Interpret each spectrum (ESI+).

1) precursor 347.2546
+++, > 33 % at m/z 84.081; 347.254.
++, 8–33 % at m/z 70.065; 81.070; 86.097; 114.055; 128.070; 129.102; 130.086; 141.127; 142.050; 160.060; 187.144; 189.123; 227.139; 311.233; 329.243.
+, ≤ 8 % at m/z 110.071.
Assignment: Ion C17H35N2O5+; neutral C17H34N2O5, RDBE 2; structure open. Eluted at 2.1 min.
Peak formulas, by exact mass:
70.065 = C4H8N+
81.070 = C6H9+
84.081 = C5H10N+
86.097 = C5H12N+
114.055 = C5H8NO2+
128.070 = C6H10NO2+
129.102 = C6H13N2O+
130.086 = C6H12NO2+
141.127 = C9H17O+
142.050 = C6H8NO3+
160.060 = C6H10NO4+
187.144 = C9H19N2O2+
189.123 = C8H17N2O3+
311.233 = C17H31N2O3+
329.243 = C17H33N2O4+
347.254 = C17H35N2O5+ (precursor)

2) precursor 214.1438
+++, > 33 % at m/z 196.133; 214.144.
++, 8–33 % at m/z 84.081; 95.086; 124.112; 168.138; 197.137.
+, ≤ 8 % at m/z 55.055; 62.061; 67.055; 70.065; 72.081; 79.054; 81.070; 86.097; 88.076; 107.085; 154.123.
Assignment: Ion formula C11H20NO3+; adduct and structure open. Estimated probability 1.00. Eluted at 2.2 min.
Peak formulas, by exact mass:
55.055 = C4H7+
62.061 = C2H8NO+
67.055 = C5H7+
70.065 = C4H8N+
72.081 = C4H10N+
79.054 = C6H7+
81.070 = C6H9+
84.081 = C5H10N+
86.097 = C5H12N+
88.076 = C4H10NO+
95.086 = C7H11+
107.085 = C8H11+
124.112 = C8H14N+
154.123 = C9H16NO+
168.138 = C10H18NO+
196.133 = C11H18NO2+
214.144 = C11H20NO3+ (precursor)

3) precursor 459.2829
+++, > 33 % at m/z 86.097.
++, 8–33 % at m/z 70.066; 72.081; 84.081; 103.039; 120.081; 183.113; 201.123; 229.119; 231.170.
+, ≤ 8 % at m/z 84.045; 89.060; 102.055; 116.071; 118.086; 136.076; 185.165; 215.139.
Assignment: Likely formula C21H38N4O7 ([M+H]+, ion C21H39N4O7+). Likely class: Polypeptides. Estimated probability 0.99. Eluted at 2.2 min.
Structure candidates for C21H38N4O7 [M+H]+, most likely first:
CC(C)CC(NC(=O)C(NC(=O)C(N)CCC(=O)O)C(C)C)C(=O)NC(C(=O)O)C(C)C (in silico) 0.16
something else 0.84
Peak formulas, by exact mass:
70.066 = C4H8N+
72.081 = C4H10N+
84.045 = C4H6NO+
84.081 = C5H10N+
86.097 = C5H12N+
89.060 = C4H9O2+
102.055 = C4H8NO2+
103.039 = C4H7O3+
116.071 = C5H10NO2+
118.086 = C5H12NO2+
120.081 = C8H10N+
136.076 = C8H10NO+
183.113 = C9H15N2O2+
185.165 = C10H21N2O+
201.123 = C9H17N2O3+
215.139 = C10H19N2O3+
229.119 = C10H17N2O4+
231.170 = C11H23N2O3+

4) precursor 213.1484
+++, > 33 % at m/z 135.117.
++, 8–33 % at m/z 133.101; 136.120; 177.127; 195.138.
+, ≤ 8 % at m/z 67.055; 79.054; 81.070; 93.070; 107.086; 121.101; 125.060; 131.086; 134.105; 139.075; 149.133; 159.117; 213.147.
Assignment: Ion formula C12H21O3+; adduct and structure open. Estimated probability 1.00. Eluted at 2.3 min.
Peak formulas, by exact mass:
79.054 = C6H7+
93.070 = C7H9+
107.086 = C8H11+
135.117 = C10H15+
149.133 = C11H17+
177.127 = C12H17O+
195.138 = C12H19O2+
213.147 = C12H21O3+ (precursor)

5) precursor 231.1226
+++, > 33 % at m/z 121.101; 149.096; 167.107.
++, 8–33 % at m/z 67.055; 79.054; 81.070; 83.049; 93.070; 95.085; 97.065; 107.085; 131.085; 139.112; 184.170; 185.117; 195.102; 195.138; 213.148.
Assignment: Ion C11H19O5+; neutral C11H18O5, RDBE 3; structure open. Eluted at 2.3 min.
Peak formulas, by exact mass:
67.055 = C5H7+
79.054 = C6H7+
81.070 = C6H9+
83.049 = C5H7O+
93.070 = C7H9+
95.085 = C7H11+
97.065 = C6H9O+
107.085 = C8H11+
131.085 = C10H11+
139.112 = C9H15O+
149.096 = C10H13O+
167.107 = C10H15O2+
185.117 = C10H17O3+
195.102 = C11H15O3+

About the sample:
Sample origin: Mus musculus
MS platform: Q Exactive
Study design: Fecal metabolomics of mice subjected to sleep disruption compared with undisturbed controls. Mice on regular chow or high-fat diet were sampled before sleep disruption and 2 and 4 days after it began.
Preparation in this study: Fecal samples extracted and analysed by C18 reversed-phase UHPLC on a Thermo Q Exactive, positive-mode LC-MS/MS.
Latitude and longitude as deposited: 42.06 N, 87.67 W
Strain: C57BL/6N
Time: before sleep disruption
Medium: regular chow diet
Method: C18 RP UHPLC, Q Exactive, positive mode
Material: feces
Treatment: control (no sleep disruption)
Project: ONR MouseStudy
Repository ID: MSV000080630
